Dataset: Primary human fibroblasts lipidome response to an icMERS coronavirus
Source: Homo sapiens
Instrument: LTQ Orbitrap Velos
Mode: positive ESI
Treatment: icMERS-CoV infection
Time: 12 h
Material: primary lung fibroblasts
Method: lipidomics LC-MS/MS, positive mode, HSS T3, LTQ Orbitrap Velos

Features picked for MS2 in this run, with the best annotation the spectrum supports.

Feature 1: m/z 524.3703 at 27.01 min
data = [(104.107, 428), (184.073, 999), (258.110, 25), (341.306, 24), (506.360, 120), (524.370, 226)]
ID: [M+H]+ of LPC 18:0, C26H54NO7P (rule-based lipid annotation).
Peak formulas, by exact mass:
104.107 C5H14NO+
184.073 C5H15NO4P+
506.360 C26H53NO6P+ (H2O lost)
524.370 precursor

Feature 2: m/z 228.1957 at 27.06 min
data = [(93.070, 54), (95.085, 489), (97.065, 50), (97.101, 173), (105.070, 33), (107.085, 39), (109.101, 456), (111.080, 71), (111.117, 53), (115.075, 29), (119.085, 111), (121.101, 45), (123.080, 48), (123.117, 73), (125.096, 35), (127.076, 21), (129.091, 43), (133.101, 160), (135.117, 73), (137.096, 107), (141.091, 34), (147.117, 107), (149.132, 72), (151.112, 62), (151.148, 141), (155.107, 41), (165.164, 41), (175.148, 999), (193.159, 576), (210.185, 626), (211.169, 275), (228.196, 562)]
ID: The ion is C13H26NO2+. Class: Fatty Acyls. Estimated probability 1.00.
Peak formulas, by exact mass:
93.070 C7H9+
95.085 C7H11+
97.065 C6H9O+
97.101 C7H13+
109.101 C8H13+
111.080 C7H11O+
111.117 C8H15+
119.085 C9H11+
121.101 C9H13+
123.080 C8H11O+
123.117 C9H15+
129.091 C7H13O2+ (C6H13N lost)
133.101 C10H13+ (C3H13NO2 lost)
135.117 C10H15+ (C3H11NO2 lost)
147.117 C11H15+ (C2H11NO2 lost)
149.132 C11H17+ (C2H9NO2 lost)
151.112 C10H15O+ (C3H11NO lost)
151.148 C11H19+ (C2H7NO2 lost)
155.107 C9H15O2+ (C4H11N lost)
165.164 C12H21+ (CH5NO2 lost)
175.148 C13H19+ (2 H2O + NH3 lost)
193.159 C13H21O+ (H2O + NH3 lost)
210.185 C13H24NO+ (H2O lost)
211.169 C13H23O2+ (NH3 lost)
228.196 precursor

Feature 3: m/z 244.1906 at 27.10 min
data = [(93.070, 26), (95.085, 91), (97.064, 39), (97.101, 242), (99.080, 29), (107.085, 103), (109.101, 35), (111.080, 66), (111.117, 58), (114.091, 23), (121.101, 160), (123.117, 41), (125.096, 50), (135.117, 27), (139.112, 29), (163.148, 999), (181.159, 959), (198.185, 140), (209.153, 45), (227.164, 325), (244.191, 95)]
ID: The ion is C13H26NO3+. Estimated probability 1.00.
Peak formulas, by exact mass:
95.085 C7H11+
97.101 C7H13+
107.085 C8H11+
111.080 C7H11O+
111.117 C8H15+
121.101 C9H13+
123.117 C9H15+
125.096 C8H13O+
163.148 C12H19+ (CH7NO3 lost)
181.159 C12H21O+ (CH5NO2 lost)
198.185 C12H24NO+ (CH2O2 lost)
209.153 C13H21O2+ (H2O + NH3 lost)
227.164 C13H23O3+ (NH3 lost)
244.191 precursor

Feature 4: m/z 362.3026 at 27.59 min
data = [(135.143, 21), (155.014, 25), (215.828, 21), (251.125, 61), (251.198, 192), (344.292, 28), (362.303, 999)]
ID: The ion is C21H41NNaO2+. This ion alone may not settle the call. Estimated probability 0.92.
Peak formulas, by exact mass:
251.198 C14H28NaO2+
344.292 C21H39NNaO+ (H2O lost)
362.303 precursor

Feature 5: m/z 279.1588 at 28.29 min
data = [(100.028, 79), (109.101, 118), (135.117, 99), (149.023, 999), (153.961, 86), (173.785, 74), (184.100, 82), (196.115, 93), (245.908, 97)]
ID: C16H23O4+; most likely C16H22O4 as [M+H]+. No structure assigned. Class: Benzene and substituted derivatives. Estimated probability 0.96.
Structure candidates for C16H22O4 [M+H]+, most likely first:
Dibutyl phthalate, CCCCOC(=O)c1ccccc1C(=O)OCCCC: 0.30
Octyl hydrogen phthalate, CCCCCCCCOC(=O)c1ccccc1C(=O)O: 0.04
Diisobutyl phthalate, CC(C)COC(=O)c1ccccc1C(=O)OCC(C)C: 0.03
other: 0.63
Peak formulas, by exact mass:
109.101 C8H13+
135.117 C10H15+
149.023 C8H5O3+

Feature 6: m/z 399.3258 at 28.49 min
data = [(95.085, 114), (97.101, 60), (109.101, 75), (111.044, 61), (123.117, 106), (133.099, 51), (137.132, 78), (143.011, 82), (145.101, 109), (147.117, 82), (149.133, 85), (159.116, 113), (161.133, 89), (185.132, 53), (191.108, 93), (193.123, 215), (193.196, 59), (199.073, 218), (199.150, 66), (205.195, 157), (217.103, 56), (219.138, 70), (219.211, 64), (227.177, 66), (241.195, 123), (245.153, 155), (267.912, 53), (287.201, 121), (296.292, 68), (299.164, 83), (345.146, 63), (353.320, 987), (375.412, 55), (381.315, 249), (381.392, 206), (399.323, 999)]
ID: Best ion formula, uncertain: C27H43O2+. Estimated probability 0.76.
Peak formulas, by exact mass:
95.085 C7H11+
97.101 C7H13+
109.101 C8H13+
111.044 C6H7O2+
123.117 C9H15+
137.132 C10H17+
145.101 C11H13+
147.117 C11H15+
149.133 C11H17+
159.116 C12H15+
161.133 C12H17+
185.132 C14H17+
193.123 C12H17O2+
193.196 C14H25+
205.195 C15H25+
219.138 C14H19O2+
219.211 C16H27+
241.195 C18H25+
245.153 C16H21O2+
287.201 C19H27O2+
353.320 C26H41+ (CH2O2 lost)
381.315 C27H41O+ (H2O lost)
399.323 precursor

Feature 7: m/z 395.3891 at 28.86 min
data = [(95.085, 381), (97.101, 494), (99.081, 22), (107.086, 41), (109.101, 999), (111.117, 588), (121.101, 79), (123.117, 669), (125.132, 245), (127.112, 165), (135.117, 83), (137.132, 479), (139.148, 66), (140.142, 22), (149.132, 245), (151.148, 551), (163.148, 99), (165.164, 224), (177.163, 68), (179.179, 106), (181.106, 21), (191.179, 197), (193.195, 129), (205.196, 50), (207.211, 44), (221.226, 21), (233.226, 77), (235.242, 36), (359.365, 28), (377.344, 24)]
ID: C26H51O2+; most likely C26H50O2 as [M+H]+. No structure assigned. Estimated probability 0.80.
Peak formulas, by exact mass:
95.085 C7H11+
97.101 C7H13+
107.086 C8H11+
109.101 C8H13+
111.117 C8H15+
121.101 C9H13+
123.117 C9H15+
125.132 C9H17+
127.112 C8H15O+
135.117 C10H15+
137.132 C10H17+
139.148 C10H19+
149.132 C11H17+
151.148 C11H19+
163.148 C12H19+
165.164 C12H21+
177.163 C13H21+
179.179 C13H23+
191.179 C14H23+
193.195 C14H25+
207.211 C15H27+

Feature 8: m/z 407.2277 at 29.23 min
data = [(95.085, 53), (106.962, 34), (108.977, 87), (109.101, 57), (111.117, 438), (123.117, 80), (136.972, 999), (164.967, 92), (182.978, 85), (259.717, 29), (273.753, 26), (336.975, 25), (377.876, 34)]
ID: C20H39O4S2+; most likely C20H38O4S2 as [M+H]+. No structure assigned. Estimated probability 0.95.
Structure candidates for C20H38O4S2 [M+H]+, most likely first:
CCCCC(CC)COC(=O)CSSCC(=O)OCC(CC)CCCC: 0.26
CC(C)CCCCCOC(=O)CSSCC(=O)OCCCCCC(C)C: 0.12
octyl 2-[(2-octoxy-2-oxoethyl)disulfanyl]acetate, CCCCCCCCOC(=O)CSSCC(=O)OCCCCCCCC: 0.06
other: 0.56
Peak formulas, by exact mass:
95.085 C7H11+
108.977 C2H5OS2+
109.101 C8H13+
111.117 C8H15+
123.117 C9H15+
136.972 C3H5O2S2+
164.967 C4H5O3S2+
182.978 C4H7O4S2+

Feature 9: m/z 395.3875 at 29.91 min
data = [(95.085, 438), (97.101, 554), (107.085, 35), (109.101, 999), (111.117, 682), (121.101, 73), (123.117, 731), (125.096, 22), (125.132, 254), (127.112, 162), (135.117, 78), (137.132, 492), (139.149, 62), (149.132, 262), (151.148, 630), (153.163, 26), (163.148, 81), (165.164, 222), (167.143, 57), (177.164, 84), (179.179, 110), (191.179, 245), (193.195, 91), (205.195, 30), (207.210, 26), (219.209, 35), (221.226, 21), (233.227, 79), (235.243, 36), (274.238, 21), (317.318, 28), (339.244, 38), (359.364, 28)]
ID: C26H51O2+; most likely C26H50O2 as [M+H]+. No structure assigned. Estimated probability 0.80.
Peak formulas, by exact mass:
95.085 C7H11+
97.101 C7H13+
109.101 C8H13+
111.117 C8H15+
121.101 C9H13+
123.117 C9H15+
125.132 C9H17+
127.112 C8H15O+
135.117 C10H15+
137.132 C10H17+
139.149 C10H19+
149.132 C11H17+
151.148 C11H19+
163.148 C12H19+
165.164 C12H21+
167.143 C11H19O+
177.164 C13H21+
179.179 C13H23+
191.179 C14H23+
193.195 C14H25+

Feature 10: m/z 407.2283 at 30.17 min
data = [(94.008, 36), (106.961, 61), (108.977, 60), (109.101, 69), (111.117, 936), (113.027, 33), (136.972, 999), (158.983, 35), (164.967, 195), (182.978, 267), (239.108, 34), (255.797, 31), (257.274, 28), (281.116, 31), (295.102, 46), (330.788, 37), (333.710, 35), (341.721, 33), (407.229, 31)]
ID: C20H39O4S2+; most likely C20H38O4S2 as [M+H]+. No structure assigned. Estimated probability 0.96.
Structure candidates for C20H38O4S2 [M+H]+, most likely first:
CCCCC(CC)COC(=O)CSSCC(=O)OCC(CC)CCCC: 0.26
CC(C)CCCCCOC(=O)CSSCC(=O)OCCCCCC(C)C: 0.12
octyl 2-[(2-octoxy-2-oxoethyl)disulfanyl]acetate, CCCCCCCCOC(=O)CSSCC(=O)OCCCCCCCC: 0.06
other: 0.56
Peak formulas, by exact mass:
106.961 C2H3OS2+
108.977 C2H5OS2+
109.101 C8H13+
111.117 C8H15+
136.972 C3H5O2S2+
164.967 C4H5O3S2+
182.978 C4H7O4S2+
295.102 C12H23O4S2+
407.229 precursor

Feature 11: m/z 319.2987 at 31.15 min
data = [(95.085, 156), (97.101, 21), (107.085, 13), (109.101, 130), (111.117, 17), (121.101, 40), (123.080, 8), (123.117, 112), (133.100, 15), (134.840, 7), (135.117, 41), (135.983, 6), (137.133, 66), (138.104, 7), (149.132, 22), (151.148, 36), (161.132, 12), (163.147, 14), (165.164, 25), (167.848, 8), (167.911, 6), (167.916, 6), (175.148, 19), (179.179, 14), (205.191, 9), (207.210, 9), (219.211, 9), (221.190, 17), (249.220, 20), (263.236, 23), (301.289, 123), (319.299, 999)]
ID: The ion is C22H39O+. Class: Fatty Acyls. Estimated probability 1.00.
Peak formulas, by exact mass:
95.085 C7H11+
97.101 C7H13+
107.085 C8H11+
109.101 C8H13+
111.117 C8H15+
121.101 C9H13+
123.080 C8H11O+
123.117 C9H15+
133.100 C10H13+
135.117 C10H15+
137.133 C10H17+
149.132 C11H17+
151.148 C11H19+
161.132 C12H17+
163.147 C12H19+
165.164 C12H21+
175.148 C13H19+
179.179 C13H23+
207.210 C15H27+
219.211 C16H27+
221.190 C15H25O+ (C7H14 lost)
249.220 C17H29O+ (C5H10 lost)
263.236 C18H31O+ (C4H8 lost)
301.289 C22H37+ (H2O lost)
319.299 precursor

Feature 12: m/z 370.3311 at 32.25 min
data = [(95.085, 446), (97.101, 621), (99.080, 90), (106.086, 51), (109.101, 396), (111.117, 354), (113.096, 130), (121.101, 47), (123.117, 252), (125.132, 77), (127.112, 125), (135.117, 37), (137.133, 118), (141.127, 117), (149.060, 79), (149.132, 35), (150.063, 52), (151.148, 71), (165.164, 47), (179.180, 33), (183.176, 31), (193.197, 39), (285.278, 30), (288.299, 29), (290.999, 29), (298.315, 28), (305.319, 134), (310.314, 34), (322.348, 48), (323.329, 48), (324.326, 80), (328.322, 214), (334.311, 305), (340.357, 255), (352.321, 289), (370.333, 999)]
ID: C22H44NO3+; most likely C22H43NO3 as [M+H]+. No structure assigned. Estimated probability 0.94.
Peak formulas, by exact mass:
95.085 C7H11+
97.101 C7H13+
99.080 C6H11O+
106.086 C4H12NO2+
109.101 C8H13+
111.117 C8H15+
113.096 C7H13O+
121.101 C9H13+
123.117 C9H15+
125.132 C9H17+
127.112 C8H15O+
135.117 C10H15+
137.133 C10H17+
141.127 C9H17O+
149.132 C11H17+
151.148 C11H19+
165.164 C12H21+
179.180 C13H23+
285.278 C18H37O2+ (C4H7NO lost)
324.326 C21H42NO+ (CH2O2 lost)
328.322 C20H42NO2+ (C2H2O lost)
334.311 C22H40NO+ (2 H2O lost)
352.321 C22H42NO2+ (H2O lost)
370.333 precursor

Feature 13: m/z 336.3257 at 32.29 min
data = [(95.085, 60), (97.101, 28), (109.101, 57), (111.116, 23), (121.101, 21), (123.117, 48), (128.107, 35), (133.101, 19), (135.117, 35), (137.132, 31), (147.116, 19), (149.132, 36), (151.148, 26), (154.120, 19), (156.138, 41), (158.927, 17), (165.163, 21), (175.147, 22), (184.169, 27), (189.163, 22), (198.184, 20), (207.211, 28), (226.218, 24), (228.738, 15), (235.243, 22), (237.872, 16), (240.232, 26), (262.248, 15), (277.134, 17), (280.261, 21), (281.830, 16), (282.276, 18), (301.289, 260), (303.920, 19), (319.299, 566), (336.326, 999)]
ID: The ion is C22H42NO+. Estimated probability 0.99.
Peak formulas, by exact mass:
95.085 C7H11+
97.101 C7H13+
109.101 C8H13+
111.116 C8H15+
123.117 C9H15+
128.107 C7H14NO+
135.117 C10H15+
137.132 C10H17+
149.132 C11H17+
151.148 C11H19+
156.138 C9H18NO+
184.169 C11H22NO+
207.211 C15H27+
240.232 C15H30NO+ (C7H12 lost)
301.289 C22H37+ (H2O + NH3 lost)
319.299 C22H39O+ (NH3 lost)
336.326 precursor

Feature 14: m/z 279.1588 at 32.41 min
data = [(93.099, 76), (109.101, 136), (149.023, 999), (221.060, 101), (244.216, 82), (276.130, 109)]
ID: C16H23O4+; most likely C16H22O4 as [M+H]+. No structure assigned. Estimated probability 0.96.
Structure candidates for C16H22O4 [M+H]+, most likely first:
Dibutyl phthalate, CCCCOC(=O)c1ccccc1C(=O)OCCCC: 0.30
Diisobutyl phthalate, CC(C)COC(=O)c1ccccc1C(=O)OCC(C)C: 0.08
Octyl hydrogen phthalate, CCCCCCCCOC(=O)c1ccccc1C(=O)O: 0.05
other: 0.57
Peak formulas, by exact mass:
109.101 C8H13+
149.023 C8H5O3+

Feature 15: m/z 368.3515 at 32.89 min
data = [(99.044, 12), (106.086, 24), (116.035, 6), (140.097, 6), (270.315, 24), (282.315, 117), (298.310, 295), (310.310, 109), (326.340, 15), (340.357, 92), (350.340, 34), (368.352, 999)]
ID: The ion is C23H46NO2+. Estimated probability 0.99.
Peak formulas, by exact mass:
106.086 C4H12NO2+
270.315 C18H40N+ (C5H6O2 lost)
282.315 C19H40N+ (C4H6O2 lost)
298.310 C19H40NO+ (C4H6O lost)
310.310 C20H40NO+ (C3H6O lost)
326.340 C21H44NO+ (C2H2O lost)
340.357 C22H46NO+ (CO lost)
350.340 C23H44NO+ (H2O lost)
368.352 precursor

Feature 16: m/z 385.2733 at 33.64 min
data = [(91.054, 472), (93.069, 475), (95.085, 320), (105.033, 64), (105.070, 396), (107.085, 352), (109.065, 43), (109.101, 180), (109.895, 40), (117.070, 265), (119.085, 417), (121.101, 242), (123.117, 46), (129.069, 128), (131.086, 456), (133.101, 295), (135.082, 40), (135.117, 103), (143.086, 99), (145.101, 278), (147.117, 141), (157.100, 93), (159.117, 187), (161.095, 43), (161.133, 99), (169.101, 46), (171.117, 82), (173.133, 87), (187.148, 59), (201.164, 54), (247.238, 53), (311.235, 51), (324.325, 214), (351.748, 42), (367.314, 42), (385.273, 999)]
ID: The ion is C25H37O3+. Estimated probability 1.00.
Peak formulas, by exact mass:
91.054 C7H7+
93.069 C7H9+
95.085 C7H11+
105.033 C7H5O+
105.070 C8H9+
107.085 C8H11+
109.065 C7H9O+
109.101 C8H13+
117.070 C9H9+
119.085 C9H11+
121.101 C9H13+
123.117 C9H15+
129.069 C10H9+
131.086 C10H11+
133.101 C10H13+
135.117 C10H15+
143.086 C11H11+
145.101 C11H13+
147.117 C11H15+
157.100 C12H13+
159.117 C12H15+
161.095 C11H13O+
161.133 C12H17+
169.101 C13H13+
171.117 C13H15+
173.133 C13H17+
187.148 C14H19+
201.164 C15H21+
385.273 precursor

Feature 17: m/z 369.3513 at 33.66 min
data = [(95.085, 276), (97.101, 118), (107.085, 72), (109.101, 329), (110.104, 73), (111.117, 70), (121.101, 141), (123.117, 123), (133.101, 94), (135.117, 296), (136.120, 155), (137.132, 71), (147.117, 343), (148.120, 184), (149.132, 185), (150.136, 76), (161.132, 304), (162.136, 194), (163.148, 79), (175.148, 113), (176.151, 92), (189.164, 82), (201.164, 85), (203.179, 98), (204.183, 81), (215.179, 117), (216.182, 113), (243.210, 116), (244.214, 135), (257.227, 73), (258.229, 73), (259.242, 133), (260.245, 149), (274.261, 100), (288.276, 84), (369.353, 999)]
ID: The ion is C27H45+. Estimated probability 0.99.
Peak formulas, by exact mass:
95.085 C7H11+
97.101 C7H13+
107.085 C8H11+
109.101 C8H13+
111.117 C8H15+
121.101 C9H13+
123.117 C9H15+
133.101 C10H13+
135.117 C10H15+
137.132 C10H17+
147.117 C11H15+
149.132 C11H17+
161.132 C12H17+
163.148 C12H19+
175.148 C13H19+
189.164 C14H21+
201.164 C15H21+
203.179 C15H23+
215.179 C16H23+
243.210 C18H27+
257.227 C19H29+
259.242 C19H31+
369.353 precursor

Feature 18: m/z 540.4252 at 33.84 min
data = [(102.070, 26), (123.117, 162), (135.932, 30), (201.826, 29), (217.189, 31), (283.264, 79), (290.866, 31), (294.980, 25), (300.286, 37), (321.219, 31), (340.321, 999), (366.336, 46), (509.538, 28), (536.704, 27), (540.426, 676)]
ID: C31H58NO6+; most likely C31H57NO6 as [M+H]+. No structure assigned. Estimated probability 0.91.
Structure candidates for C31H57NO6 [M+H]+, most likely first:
CCCCCCCCCCCCCCCC(=O)OCCN1C(C)(C)CC(OC(=O)CCC(=O)O)CC1(C)C (in silico): 0.22
other: 0.78
Peak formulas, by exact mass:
123.117 C9H15+
283.264 C18H35O2+
340.321 C21H42NO2+
366.336 C23H44NO2+
540.426 precursor
